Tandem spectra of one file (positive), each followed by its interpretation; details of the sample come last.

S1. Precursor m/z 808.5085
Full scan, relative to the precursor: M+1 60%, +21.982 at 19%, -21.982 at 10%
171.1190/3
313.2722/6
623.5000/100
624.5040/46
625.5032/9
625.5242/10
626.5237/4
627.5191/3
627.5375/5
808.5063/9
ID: PS 38:6, C44H74NO10P, [M+H]+; phosphatidylserine by its class-specific fragments. Only the total of carbons and double bonds is known. Elutes at 828 s. Collision energy 15.
Fragment ions: 808.5063 C44H75NO10P+ precursor | 627.5375 C41H71O4+ | 313.2722 C19H37O3+

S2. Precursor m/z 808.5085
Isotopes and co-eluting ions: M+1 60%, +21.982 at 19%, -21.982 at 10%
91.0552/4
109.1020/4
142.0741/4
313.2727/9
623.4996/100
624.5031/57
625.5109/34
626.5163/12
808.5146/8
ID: phosphatidylserine; PS 38:6; C44H74NO10P; [M+H]+. Elutes at 831 s. Collision energy 15.
Fragment ions: 808.5146 C44H75NO10P+ precursor | 313.2727 C19H37O3+

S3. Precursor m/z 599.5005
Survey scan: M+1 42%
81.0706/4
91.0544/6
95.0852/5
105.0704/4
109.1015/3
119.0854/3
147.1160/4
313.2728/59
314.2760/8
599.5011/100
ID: The ion is C37H68NaO4+. This ion alone may not settle the call. Elutes at 832 s. Collision energy 15.
Fragment ions: 599.5011 C37H68NaO4+ precursor | 313.2728 C19H37O3+ | 147.1160 C11H15+ | 119.0854 C9H11+ | 109.1015 C8H13+ | 105.0704 C8H9+ | 95.0852 C7H11+ | 91.0544 C7H7+ | 81.0706 C6H9+

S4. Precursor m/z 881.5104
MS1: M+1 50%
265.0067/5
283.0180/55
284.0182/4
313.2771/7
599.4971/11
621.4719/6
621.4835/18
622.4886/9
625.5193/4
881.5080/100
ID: C45H79NaO13P+; most likely C45H79O13P as [M+Na]+. No structure assigned. Likely class: Glycerophospholipids. Elutes at 841 s. Collision energy 15.

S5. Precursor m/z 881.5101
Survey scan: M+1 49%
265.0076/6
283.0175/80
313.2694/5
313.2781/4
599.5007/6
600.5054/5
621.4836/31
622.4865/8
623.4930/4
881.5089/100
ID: C45H79NaO13P+; most likely C45H79O13P as [M+Na]+. No structure assigned. Elutes at 843 s. Collision energy 15.
Fragment ions: 881.5089 C45H79NaO13P+ precursor | 313.2694 C19H37O3+

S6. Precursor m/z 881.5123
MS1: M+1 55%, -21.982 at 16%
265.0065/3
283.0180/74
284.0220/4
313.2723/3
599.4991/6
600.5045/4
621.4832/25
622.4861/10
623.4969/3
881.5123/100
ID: C45H79NaO13P+; most likely C45H79O13P as [M+Na]+. No structure assigned. Elutes at 845 s. Collision energy 15.
Fragment ions: 881.5123 C45H79NaO13P+ precursor | 313.2723 C19H37O3+

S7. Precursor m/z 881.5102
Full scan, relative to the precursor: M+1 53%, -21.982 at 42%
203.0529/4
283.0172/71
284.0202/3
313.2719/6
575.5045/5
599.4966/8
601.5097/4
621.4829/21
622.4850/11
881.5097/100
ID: C45H79NaO13P+; most likely C45H79O13P as [M+Na]+. No structure assigned. Elutes at 857 s. Collision energy 15.
Fragment ions: 881.5097 C45H79NaO13P+ precursor | 313.2719 C19H37O3+

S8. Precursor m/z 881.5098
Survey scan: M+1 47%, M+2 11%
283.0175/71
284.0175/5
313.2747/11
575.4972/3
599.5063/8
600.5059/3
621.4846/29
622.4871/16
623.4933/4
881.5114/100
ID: C45H79NaO13P+; most likely C45H79O13P as [M+Na]+. No structure assigned. Likely class: Glycerophospholipids. Elutes at 860 s. Collision energy 15.
Fragment ions: 881.5114 C45H79NaO13P+ precursor | 313.2747 C19H37O3+

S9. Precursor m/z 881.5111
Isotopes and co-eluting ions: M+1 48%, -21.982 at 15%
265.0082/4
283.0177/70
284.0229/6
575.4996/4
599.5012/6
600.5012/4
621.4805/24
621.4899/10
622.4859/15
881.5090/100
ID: C45H79NaO13P+; most likely C45H79O13P as [M+Na]+. No structure assigned. Elutes at 861 s. Collision energy 15.

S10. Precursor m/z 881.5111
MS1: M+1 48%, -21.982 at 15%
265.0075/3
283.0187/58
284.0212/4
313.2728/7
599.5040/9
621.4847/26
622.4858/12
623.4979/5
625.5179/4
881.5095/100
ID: C45H79NaO13P+; most likely C45H79O13P as [M+Na]+. No structure assigned. Elutes at 862 s. Collision energy 15.
Fragment ions: 881.5095 C45H79NaO13P+ precursor | 313.2728 C19H37O3+

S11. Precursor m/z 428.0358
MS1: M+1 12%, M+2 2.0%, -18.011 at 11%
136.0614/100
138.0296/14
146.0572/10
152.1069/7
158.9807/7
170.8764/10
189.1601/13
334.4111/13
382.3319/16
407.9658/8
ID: The ion is C10H16N5O10P2+. Elutes at 876 s. Collision energy 15.
Chance of each structure for C10H15N5O10P2 [M+H]+: Adenosine 5'-diphosphate, Nc1ncnc2c1ncn2C1OC(COP(=O)(O)OP(=O)(O)O)C(O)C1O 0.06 | Adenosine 3',5'-diphosphate, Nc1ncnc2c1ncn2C1OC(COP(=O)(O)O)C(OP(=O)(O)O)C1O 0.04 | adenosine-2'-5'-diphosphate, Nc1ncnc2c1ncn2C1OC(COP(=O)(O)O)C(O)C1OP(=O)(O)O 0.03 | other 0.87

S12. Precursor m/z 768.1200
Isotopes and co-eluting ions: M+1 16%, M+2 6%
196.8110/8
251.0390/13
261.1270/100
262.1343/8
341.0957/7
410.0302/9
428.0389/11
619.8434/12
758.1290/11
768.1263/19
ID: [M+H]+ of C21H36N7O16P3S: Coenzyme a, CC(C)(COP(=O)(O)OP(=O)(O)OCC1OC(n2cnc3c(N)ncnc32)C(O)C1OP(=O)(O)O)C(O)C(=O)NCCC(=O)NCCS, or an isomer much like it. Elutes at 898 s. Collision energy 15.
Chance of each structure for C21H36N7O16P3S [M+H]+: Coenzyme a, CC(C)(COP(=O)(O)OP(=O)(O)OCC1OC(n2cnc3c(N)ncnc32)C(O)C1OP(=O)(O)O)C(O)C(=O)NCCC(=O)NCCS 0.32 | CC(C)(COP(=O)(O)OP(=O)(O)OCC1OC(n2cnc3c(N)ncnc32)C(OP(=O)(O)O)C1O)C(O)C(=O)NCCC(=O)NCCS 0.27 | CC(C)(CC(O)C(=O)NCCC(=O)NCCS)OP(=O)(O)OP(=O)(O)OCC1OC(n2cnc3c(N)ncnc32)C(O)C1OP(=O)(O)O 0.12 | CC(C)(COP(=O)(OCC1OC(n2cnc3c(N)ncnc32)C(O)C1OP(=O)(O)O)OP(=O)(O)O)C(O)C(=O)NCCC(=O)NCCS 0.04 | other 0.25

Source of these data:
Acquired on: Waters SYNAPT G2-S
